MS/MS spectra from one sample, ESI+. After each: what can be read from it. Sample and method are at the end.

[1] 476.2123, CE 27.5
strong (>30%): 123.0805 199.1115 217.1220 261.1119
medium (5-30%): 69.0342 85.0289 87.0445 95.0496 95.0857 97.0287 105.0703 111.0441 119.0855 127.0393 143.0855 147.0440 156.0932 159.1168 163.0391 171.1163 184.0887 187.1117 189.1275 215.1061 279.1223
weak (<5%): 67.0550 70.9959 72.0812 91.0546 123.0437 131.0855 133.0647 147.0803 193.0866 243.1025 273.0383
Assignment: Likely formula C21H30O11 ([M+NH4]+, ion C21H34NO11+). Confidence 0.99.
Peak assignments: m/z 67.0550 C5H7+ | m/z 69.0342 C4H5O+ | m/z 85.0289 C4H5O2+ | m/z 87.0445 C4H7O2+ | m/z 91.0546 C7H7+ | m/z 95.0496 C6H7O+ | m/z 95.0857 C7H11+ | m/z 97.0287 C5H5O2+ | m/z 105.0703 C8H9+ | m/z 111.0441 C6H7O2+ | m/z 119.0855 C9H11+ | m/z 123.0437 C7H7O2+ | m/z 123.0805 C8H11O+ | m/z 127.0393 C6H7O3+ | m/z 131.0855 C10H11+ | m/z 133.0647 C9H9O+ | m/z 143.0855 C11H11+ | m/z 147.0440 C9H7O2+ | m/z 147.0803 C10H11O+ | m/z 156.0932 C12H12+• | m/z 159.1168 C12H15+ | m/z 163.0391 C9H7O3+ | m/z 171.1163 C13H15+ | m/z 187.1117 C13H15O+ | m/z 189.1275 C13H17O+ | m/z 193.0866 C11H13O3+ | m/z 199.1115 C14H15O+ | m/z 215.1061 C14H15O2+ | m/z 217.1220 C14H17O2+ | m/z 243.1025 C15H15O3+ | m/z 261.1119 C15H17O4+ | m/z 279.1223 C15H19O5+

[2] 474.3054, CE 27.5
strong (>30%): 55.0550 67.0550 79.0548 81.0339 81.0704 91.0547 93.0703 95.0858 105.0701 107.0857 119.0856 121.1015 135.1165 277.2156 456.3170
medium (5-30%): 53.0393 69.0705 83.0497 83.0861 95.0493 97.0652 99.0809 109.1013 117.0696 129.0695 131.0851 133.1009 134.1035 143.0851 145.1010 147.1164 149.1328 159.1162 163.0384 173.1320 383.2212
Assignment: Likely formula C24H40O8 ([M+NH4]+, ion C24H44NO8+). Confidence 0.92.
Peak assignments: m/z 53.0393 C4H5+ | m/z 55.0550 C4H7+ | m/z 67.0550 C5H7+ | m/z 69.0705 C5H9+ | m/z 79.0548 C6H7+ | m/z 81.0339 C5H5O+ | m/z 81.0704 C6H9+ | m/z 83.0497 C5H7O+ | m/z 83.0861 C6H11+ | m/z 91.0547 C7H7+ | m/z 93.0703 C7H9+ | m/z 95.0493 C6H7O+ | m/z 95.0858 C7H11+ | m/z 97.0652 C6H9O+ | m/z 99.0809 C6H11O+ | m/z 105.0701 C8H9+ | m/z 107.0857 C8H11+ | m/z 109.1013 C8H13+ | m/z 117.0696 C9H9+ | m/z 119.0856 C9H11+ | m/z 121.1015 C9H13+ | m/z 129.0695 C10H9+ | m/z 131.0851 C10H11+ | m/z 133.1009 C10H13+ | m/z 135.1165 C10H15+ | m/z 143.0851 C11H11+ | m/z 145.1010 C11H13+ | m/z 147.1164 C11H15+ | m/z 149.1328 C11H17+ | m/z 159.1162 C12H15+ | m/z 163.0384 C9H7O3+ | m/z 173.1320 C13H17+ | m/z 277.2156 C18H29O2+

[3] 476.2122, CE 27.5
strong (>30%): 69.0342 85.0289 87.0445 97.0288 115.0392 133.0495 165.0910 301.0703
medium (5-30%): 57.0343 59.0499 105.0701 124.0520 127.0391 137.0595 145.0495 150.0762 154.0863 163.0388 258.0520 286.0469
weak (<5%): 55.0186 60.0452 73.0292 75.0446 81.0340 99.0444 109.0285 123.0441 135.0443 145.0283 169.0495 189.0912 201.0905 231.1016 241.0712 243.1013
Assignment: Likely formula C21H30O11 ([M+NH4]+, ion C21H34NO11+). Likely class: Organooxygen compounds. Confidence 0.96.
Peak assignments: m/z 57.0343 C3H5O+ | m/z 59.0499 C3H7O+ | m/z 69.0342 C4H5O+ | m/z 73.0292 C3H5O2+ | m/z 81.0340 C5H5O+ | m/z 85.0289 C4H5O2+ | m/z 87.0445 C4H7O2+ | m/z 97.0288 C5H5O2+ | m/z 105.0701 C8H9+ | m/z 115.0392 C5H7O3+ | m/z 124.0520 C7H8O2+• | m/z 127.0391 C6H7O3+ | m/z 133.0495 C5H9O4+ | m/z 135.0443 C8H7O2+ | m/z 137.0595 C8H9O2+ | m/z 145.0495 C6H9O4+ | m/z 150.0762 C5H12NO4+ | m/z 154.0863 C8H12NO2+ | m/z 163.0388 C9H7O3+ | m/z 165.0910 C10H13O2+ | m/z 189.0912 C12H13O2+
Structure candidates for C21H30O11 [M+NH4]+, most likely first: 2-Methoxy-4-allylphenyl 6-O-apio-furanosyl-glucopyranoside, C=CCc1ccc(OC2OC(COC3OCC(O)(CO)C3O)C(O)C(O)C2O)c(OC)c1 (50%) | Gein, C=CCc1ccc(OC2OC(COC3OCC(O)C(O)C3O)C(O)C(O)C2O)c(OC)c1 (4%) | none of these (46%)

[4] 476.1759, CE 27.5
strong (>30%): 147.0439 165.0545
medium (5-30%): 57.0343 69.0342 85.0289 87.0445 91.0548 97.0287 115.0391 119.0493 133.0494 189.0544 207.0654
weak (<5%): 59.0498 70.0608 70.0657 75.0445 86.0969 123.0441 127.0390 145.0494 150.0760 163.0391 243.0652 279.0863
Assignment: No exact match. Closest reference: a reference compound, O=C(O)CCc1cc2ccoc2cc1OC1OC(COC2OCC(O)(CO)C2O)C(O)C(O)C1O ([M+NH4]+ 518.1868), shifted by -42.0106 (-C2H2O). So [M+NH4]+ of C20H26O12. The formula is firmer than the structure.
Peak assignments: m/z 57.0343 C3H5O+ | m/z 59.0498 C3H7O+ | m/z 69.0342 C4H5O+ | m/z 75.0445 C3H7O2+ | m/z 85.0289 C4H5O2+ | m/z 87.0445 C4H7O2+ | m/z 97.0287 C5H5O2+ | m/z 115.0391 C5H7O3+ | m/z 119.0493 C8H7O+ | m/z 127.0390 C6H7O3+ | m/z 133.0494 C5H9O4+ | m/z 145.0494 C6H9O4+ | m/z 147.0439 C9H7O2+ | m/z 150.0760 C5H12NO4+ | m/z 165.0545 C9H9O3+ | m/z 189.0544 C11H9O3+ | m/z 207.0654 C11H11O4+ | m/z 243.0652 C14H11O4+ | m/z 279.0863 C14H15O6+

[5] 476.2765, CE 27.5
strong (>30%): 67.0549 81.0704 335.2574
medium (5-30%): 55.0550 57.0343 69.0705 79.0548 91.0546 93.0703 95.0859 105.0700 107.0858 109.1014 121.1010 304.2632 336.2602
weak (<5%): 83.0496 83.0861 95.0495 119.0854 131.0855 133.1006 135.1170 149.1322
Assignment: Lipid: LPE 18:3 (C23H42NO7P, [M+H]+).
Peak assignments: m/z 55.0550 C4H7+ | m/z 57.0343 C3H5O+ | m/z 67.0549 C5H7+ | m/z 69.0705 C5H9+ | m/z 79.0548 C6H7+ | m/z 81.0704 C6H9+ | m/z 83.0861 C6H11+ | m/z 91.0546 C7H7+ | m/z 93.0703 C7H9+ | m/z 95.0859 C7H11+ | m/z 105.0700 C8H9+ | m/z 107.0858 C8H11+ | m/z 109.1014 C8H13+ | m/z 119.0854 C9H11+ | m/z 121.1010 C9H13+ | m/z 304.2632 C20H34NO+ | m/z 335.2574 C21H35O3+

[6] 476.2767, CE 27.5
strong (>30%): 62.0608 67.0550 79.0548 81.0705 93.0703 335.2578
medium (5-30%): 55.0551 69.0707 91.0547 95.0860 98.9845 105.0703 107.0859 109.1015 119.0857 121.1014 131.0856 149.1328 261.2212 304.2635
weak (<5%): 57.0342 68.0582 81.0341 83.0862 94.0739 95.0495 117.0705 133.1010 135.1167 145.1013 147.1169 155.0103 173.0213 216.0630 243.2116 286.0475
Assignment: Level 3: LPE 18:3 | C23H42NO7P | [M+H]+.
Peak assignments: m/z 55.0551 C4H7+ | m/z 62.0608 C2H8NO+ | m/z 67.0550 C5H7+ | m/z 69.0707 C5H9+ | m/z 79.0548 C6H7+ | m/z 81.0705 C6H9+ | m/z 91.0547 C7H7+ | m/z 93.0703 C7H9+ | m/z 95.0495 C6H7O+ | m/z 95.0860 C7H11+ | m/z 98.9845 H4O4P+ | m/z 105.0703 C8H9+ | m/z 107.0859 C8H11+ | m/z 109.1015 C8H13+ | m/z 117.0705 C9H9+ | m/z 119.0857 C9H11+ | m/z 121.1014 C9H13+ | m/z 131.0856 C10H11+ | m/z 133.1010 C10H13+ | m/z 135.1167 C10H15+ | m/z 145.1013 C11H13+ | m/z 147.1169 C11H15+ | m/z 149.1328 C11H17+ | m/z 216.0630 C5H15NO6P+ | m/z 261.2212 C18H29O+ | m/z 304.2635 C20H34NO+ | m/z 335.2578 C21H35O3+

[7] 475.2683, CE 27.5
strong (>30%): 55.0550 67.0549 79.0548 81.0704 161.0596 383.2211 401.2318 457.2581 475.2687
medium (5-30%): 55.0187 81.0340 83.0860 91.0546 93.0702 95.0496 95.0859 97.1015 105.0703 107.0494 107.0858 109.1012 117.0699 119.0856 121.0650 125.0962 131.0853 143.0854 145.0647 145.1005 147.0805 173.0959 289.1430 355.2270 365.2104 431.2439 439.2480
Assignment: Composition C27H39O7+; not identified further. Confidence 0.97.
Peak assignments: m/z 55.0187 C3H3O+ | m/z 55.0550 C4H7+ | m/z 67.0549 C5H7+ | m/z 79.0548 C6H7+ | m/z 81.0340 C5H5O+ | m/z 81.0704 C6H9+ | m/z 83.0860 C6H11+ | m/z 91.0546 C7H7+ | m/z 93.0702 C7H9+ | m/z 95.0496 C6H7O+ | m/z 95.0859 C7H11+ | m/z 97.1015 C7H13+ | m/z 105.0703 C8H9+ | m/z 107.0494 C7H7O+ | m/z 107.0858 C8H11+ | m/z 109.1012 C8H13+ | m/z 117.0699 C9H9+ | m/z 119.0856 C9H11+ | m/z 121.0650 C8H9O+ | m/z 125.0962 C8H13O+ | m/z 131.0853 C10H11+ | m/z 143.0854 C11H11+ | m/z 145.0647 C10H9O+ | m/z 145.1005 C11H13+ | m/z 147.0805 C10H11O+ | m/z 161.0596 C10H9O2+ | m/z 173.0959 C12H13O+ | m/z 289.1430 C17H21O4+ | m/z 355.2270 C23H31O3+ | m/z 365.2104 C24H29O3+ | m/z 383.2211 C24H31O4+ | m/z 401.2318 C24H33O5+ | m/z 431.2439 C25H35O6+ | m/z 439.2480 C27H35O5+ | m/z 457.2581 C27H37O6+ | m/z 475.2687 C27H39O7+ precursor

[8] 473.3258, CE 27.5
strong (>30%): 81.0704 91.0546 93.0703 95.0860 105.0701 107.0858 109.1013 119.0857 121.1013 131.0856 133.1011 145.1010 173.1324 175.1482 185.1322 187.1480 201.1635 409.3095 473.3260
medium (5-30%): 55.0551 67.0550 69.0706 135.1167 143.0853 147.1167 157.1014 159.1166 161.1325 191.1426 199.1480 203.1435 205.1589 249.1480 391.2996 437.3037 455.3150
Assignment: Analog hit: Asiatic Acid | CC1CCC2(C(=O)O)CCC3(C)C(=CCC4C5(C)CC(O)C(O)C(C)(CO)C5CCC43C)C2C1C | [M+H-H2O]+ | delta +1.9793 | +O -CH2. Ion formula C29H45O5+. The scaffold is a hypothesis.
Peak assignments: m/z 55.0551 C4H7+ | m/z 67.0550 C5H7+ | m/z 69.0706 C5H9+ | m/z 81.0704 C6H9+ | m/z 91.0546 C7H7+ | m/z 93.0703 C7H9+ | m/z 95.0860 C7H11+ | m/z 105.0701 C8H9+ | m/z 107.0858 C8H11+ | m/z 109.1013 C8H13+ | m/z 119.0857 C9H11+ | m/z 121.1013 C9H13+ | m/z 131.0856 C10H11+ | m/z 133.1011 C10H13+ | m/z 135.1167 C10H15+ | m/z 143.0853 C11H11+ | m/z 145.1010 C11H13+ | m/z 147.1167 C11H15+ | m/z 157.1014 C12H13+ | m/z 159.1166 C12H15+ | m/z 161.1325 C12H17+ | m/z 173.1324 C13H17+ | m/z 175.1482 C13H19+ | m/z 187.1480 C14H19+ | m/z 191.1426 C13H19O+ | m/z 199.1480 C15H19+ | m/z 201.1635 C15H21+ | m/z 203.1435 C14H19O+ | m/z 205.1589 C14H21O+ | m/z 249.1480 C15H21O3+ | m/z 409.3095 C28H41O2+ | m/z 455.3150 C29H43O4+ | m/z 473.3260 C29H45O5+ precursor

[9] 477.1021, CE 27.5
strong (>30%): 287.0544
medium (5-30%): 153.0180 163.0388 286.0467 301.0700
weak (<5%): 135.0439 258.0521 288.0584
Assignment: Likely formula C22H20O12 ([M+H]+, ion C22H21O12+). Likely class: Flavonoids. Confidence 0.92.
Peak assignments: m/z 153.0180 C7H5O4+ | m/z 163.0388 C9H7O3+ | m/z 287.0544 C15H11O6+ | m/z 301.0700 C16H13O6+
Structure candidates for C22H20O12 [M+H]+, most likely first: O=C(O)CC1OC(Oc2c(-c3ccc(O)cc3)oc3cc(O)cc(O)c3c2=O)C(O)C(O)C1O (16%) | none of these (84%)

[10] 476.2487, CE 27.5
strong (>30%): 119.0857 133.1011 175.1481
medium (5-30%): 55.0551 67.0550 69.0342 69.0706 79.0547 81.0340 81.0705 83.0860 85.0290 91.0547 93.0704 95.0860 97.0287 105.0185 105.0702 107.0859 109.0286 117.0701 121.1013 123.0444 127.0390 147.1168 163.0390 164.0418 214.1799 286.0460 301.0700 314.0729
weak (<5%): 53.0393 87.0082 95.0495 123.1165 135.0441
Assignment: Likely formula C22H34O10 ([M+NH4]+, ion C22H38NO10+). Confidence 0.94.
Peak assignments: m/z 55.0551 C4H7+ | m/z 67.0550 C5H7+ | m/z 69.0342 C4H5O+ | m/z 69.0706 C5H9+ | m/z 79.0547 C6H7+ | m/z 81.0340 C5H5O+ | m/z 81.0705 C6H9+ | m/z 83.0860 C6H11+ | m/z 85.0290 C4H5O2+ | m/z 87.0082 C3H3O3+ | m/z 91.0547 C7H7+ | m/z 93.0704 C7H9+ | m/z 95.0495 C6H7O+ | m/z 95.0860 C7H11+ | m/z 97.0287 C5H5O2+ | m/z 105.0185 C3H5O4+ | m/z 105.0702 C8H9+ | m/z 107.0859 C8H11+ | m/z 109.0286 C6H5O2+ | m/z 117.0701 C9H9+ | m/z 119.0857 C9H11+ | m/z 121.1013 C9H13+ | m/z 123.0444 C7H7O2+ | m/z 127.0390 C6H7O3+ | m/z 133.1011 C10H13+ | m/z 135.0441 C8H7O2+ | m/z 147.1168 C11H15+ | m/z 163.0390 C9H7O3+ | m/z 175.1481 C13H19+ | m/z 214.1799 C12H24NO2+

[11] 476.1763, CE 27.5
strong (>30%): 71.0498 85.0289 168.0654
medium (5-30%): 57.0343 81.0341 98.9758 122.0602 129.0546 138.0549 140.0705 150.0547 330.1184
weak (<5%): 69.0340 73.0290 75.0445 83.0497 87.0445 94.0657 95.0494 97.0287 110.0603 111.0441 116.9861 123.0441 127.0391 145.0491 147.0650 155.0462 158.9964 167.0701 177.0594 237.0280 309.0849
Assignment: Likely formula C20H29NO12 ([M+H]+, ion C20H30NO12+). Confidence 0.98.
Peak assignments: m/z 57.0343 C3H5O+ | m/z 71.0498 C4H7O+ | m/z 81.0341 C5H5O+ | m/z 85.0289 C4H5O2+ | m/z 94.0657 C6H8N+ | m/z 122.0602 C7H8NO+ | m/z 129.0546 C6H9O3+ | m/z 138.0549 C7H8NO2+ | m/z 140.0705 C7H10NO2+ | m/z 150.0547 C8H8NO2+ | m/z 168.0654 C8H10NO3+ | m/z 330.1184 C14H20NO8+

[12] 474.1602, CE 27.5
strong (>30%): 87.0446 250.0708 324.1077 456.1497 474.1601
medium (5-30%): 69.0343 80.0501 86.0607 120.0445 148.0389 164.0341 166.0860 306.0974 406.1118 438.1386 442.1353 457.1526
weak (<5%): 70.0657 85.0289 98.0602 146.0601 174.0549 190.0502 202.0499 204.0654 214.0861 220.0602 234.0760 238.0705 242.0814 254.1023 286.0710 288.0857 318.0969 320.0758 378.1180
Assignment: Tentative composition C20H28NO12+. Confidence 0.61.
Peak assignments: m/z 69.0343 C4H5O+ | m/z 70.0657 C4H8N+ | m/z 80.0501 C5H6N+ | m/z 86.0607 C4H8NO+ | m/z 87.0446 C4H7O2+ | m/z 120.0445 C7H6NO+ | m/z 148.0389 C8H6NO2+ | m/z 164.0341 C8H6NO3+ | m/z 166.0860 C9H12NO2+ | m/z 174.0549 C10H8NO2+ | m/z 202.0499 C11H8NO3+ | m/z 214.0861 C13H12NO2+ | m/z 220.0602 C11H10NO4+ | m/z 242.0814 C14H12NO3+ | m/z 250.0708 C12H12NO5+ | m/z 254.1023 C12H16NO5+ | m/z 306.0974 C15H16NO6+ | m/z 324.1077 C15H18NO7+ | m/z 378.1180 C18H20NO8+ | m/z 438.1386 C20H24NO10+ | m/z 442.1353 C19H24NO11+ | m/z 456.1497 C20H26NO11+ | m/z 474.1601 C20H28NO12+ precursor

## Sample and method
Source given for the study: Catalpa ovata
Acquired on: Q Exactive
Project: Reference metabolome of Catalpa ovata, several tissues, redundant spectra removed
